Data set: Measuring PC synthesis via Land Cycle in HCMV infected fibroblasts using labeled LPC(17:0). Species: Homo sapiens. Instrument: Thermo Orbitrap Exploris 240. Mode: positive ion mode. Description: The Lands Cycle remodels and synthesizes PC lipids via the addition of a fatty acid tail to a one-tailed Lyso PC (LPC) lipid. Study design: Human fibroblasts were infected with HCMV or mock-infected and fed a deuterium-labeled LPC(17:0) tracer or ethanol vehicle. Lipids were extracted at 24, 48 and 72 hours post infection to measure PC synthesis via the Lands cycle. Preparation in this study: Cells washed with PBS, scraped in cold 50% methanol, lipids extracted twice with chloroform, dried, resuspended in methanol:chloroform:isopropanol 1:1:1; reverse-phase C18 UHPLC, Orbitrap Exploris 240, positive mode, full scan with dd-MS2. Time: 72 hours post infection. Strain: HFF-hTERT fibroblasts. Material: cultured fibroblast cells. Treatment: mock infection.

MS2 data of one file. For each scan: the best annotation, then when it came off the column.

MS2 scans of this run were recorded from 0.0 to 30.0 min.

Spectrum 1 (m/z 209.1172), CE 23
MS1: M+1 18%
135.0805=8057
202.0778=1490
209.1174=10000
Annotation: The ion is C12H17O3+. Estimated probability 0.96. Observed at 0.3 min.
Annotated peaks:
209.1174 C12H17O3+ precursor
135.0805 C9H11O+ loss of C3H6O2

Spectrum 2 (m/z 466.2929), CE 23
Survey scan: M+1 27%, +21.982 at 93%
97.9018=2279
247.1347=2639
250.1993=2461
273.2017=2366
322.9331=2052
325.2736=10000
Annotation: LPE 17:1, C22H44NO7P, [M+H]+; lysophosphatidylethanolamine by its class-specific fragments. Double-bond position and branching are not determined. Observed at 4.3 min.
Annotated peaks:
325.2736 C20H37O3+

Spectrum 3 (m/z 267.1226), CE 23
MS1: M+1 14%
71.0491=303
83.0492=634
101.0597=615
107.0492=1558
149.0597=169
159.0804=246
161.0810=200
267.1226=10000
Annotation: The ion is C14H19O5+. Estimated probability 0.99. Observed at 2.0 min.
Annotated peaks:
267.1226 C14H19O5+ precursor
161.0810 C7H13O4+
159.0804 C11H11O+
149.0597 C9H9O2+
107.0492 C7H7O+
101.0597 C5H9O2+
83.0492 C5H7O+
71.0491 C4H7O+

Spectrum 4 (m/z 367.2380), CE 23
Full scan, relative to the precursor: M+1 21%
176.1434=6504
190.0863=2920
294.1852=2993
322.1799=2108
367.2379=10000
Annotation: C23H30N2O2, seen as [M+H]+. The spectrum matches 2-Benzyl-2-dimethylamino-1-(4-morpholinophenyl)-1-butanone, CCC(Cc1ccccc1)(C(=O)c1ccc(N2CCOCC2)cc1)N(C)C (MSI level 2). Observed at 2.4 min.
Annotated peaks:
367.2379 C23H31N2O2+ precursor
322.1799 C21H24NO2+ loss of C2H7N
294.1852 C20H24NO+ loss of C3H7NO
190.0863 C11H12NO2+
176.1434 C12H18N+

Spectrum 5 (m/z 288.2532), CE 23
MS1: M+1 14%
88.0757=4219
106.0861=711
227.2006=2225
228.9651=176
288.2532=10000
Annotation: Lauryl diethanolamide, CCCCCCCCCCCC(=O)N(CCO)CCO or a close isomer (C16H33NO3, [M+H]+). Estimated probability 0.95. Observed at 2.0 min.
Ranked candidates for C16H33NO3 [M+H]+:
Lauryl diethanolamide, CCCCCCCCCCCC(=O)N(CCO)CCO: 0.15
something else: 0.85
Annotated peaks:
288.2532 C16H34NO3+ precursor
227.2006 C14H27O2+ loss of C2H7NO
106.0861 C4H12NO2+
88.0757 C4H10NO+

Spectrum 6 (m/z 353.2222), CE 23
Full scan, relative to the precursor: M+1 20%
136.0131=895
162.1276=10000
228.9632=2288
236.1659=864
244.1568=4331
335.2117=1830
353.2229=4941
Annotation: The ion is C22H29N2O2+. Estimated probability 1.00. Observed at 1.6 min.
Annotated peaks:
353.2229 C22H29N2O2+ precursor
335.2117 C22H27N2O+ loss of H2O
244.1568 C15H20N2O+•
162.1276 C11H16N+

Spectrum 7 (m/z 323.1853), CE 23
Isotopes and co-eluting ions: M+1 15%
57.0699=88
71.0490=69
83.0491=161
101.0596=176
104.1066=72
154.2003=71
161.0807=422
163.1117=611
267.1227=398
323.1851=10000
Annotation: Best ion formula, uncertain: C18H27O5+. Estimated probability 0.81. Observed at 2.0 min.
Annotated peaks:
323.1851 C18H27O5+ precursor
267.1227 C14H19O5+ loss of C4H8
163.1117 C11H15O+
161.0807 C7H13O4+
101.0596 C5H9O2+
83.0491 C5H7O+
71.0490 C4H7O+
57.0699 C4H9+

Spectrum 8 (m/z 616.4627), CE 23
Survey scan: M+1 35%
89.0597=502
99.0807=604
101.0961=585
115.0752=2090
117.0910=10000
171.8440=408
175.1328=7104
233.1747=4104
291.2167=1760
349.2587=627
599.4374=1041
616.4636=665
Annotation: PPG (10), CC(O)COC(C)COC(C)COC(C)COC(C)COC(C)COC(C)COC(C)COC(C)COC(C)CO or a close isomer (C30H62O11, [M+NH4]+). Likely class: Organooxygen compounds. Estimated probability 0.93. Observed at 2.2 min.
Ranked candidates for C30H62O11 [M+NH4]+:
PPG (10), CC(O)COC(C)COC(C)COC(C)COC(C)COC(C)COC(C)COC(C)COC(C)COC(C)CO: 0.47
CC(O)COC(C)COC(C)COC(C)COC(C)COCC(C)OCC(C)OCC(C)OCC(C)OCC(C)O: 0.10
something else: 0.43
Annotated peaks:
616.4636 C30H66NO11+ precursor
599.4374 C30H63O11+ loss of NH3
291.2167 C15H31O5+
233.1747 C12H25O4+
175.1328 C9H19O3+
117.0910 C6H13O2+
115.0752 C6H11O2+
101.0961 C6H13O+
99.0807 C6H11O+
89.0597 C4H9O2+

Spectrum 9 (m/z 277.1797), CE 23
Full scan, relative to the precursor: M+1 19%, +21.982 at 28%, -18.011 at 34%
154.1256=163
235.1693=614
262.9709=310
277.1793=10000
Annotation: The ion is C17H25O3+. Estimated probability 0.93. Observed at 1.9 min.
Annotated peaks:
277.1793 C17H25O3+ precursor
235.1693 C15H23O2+ loss of C2H2O
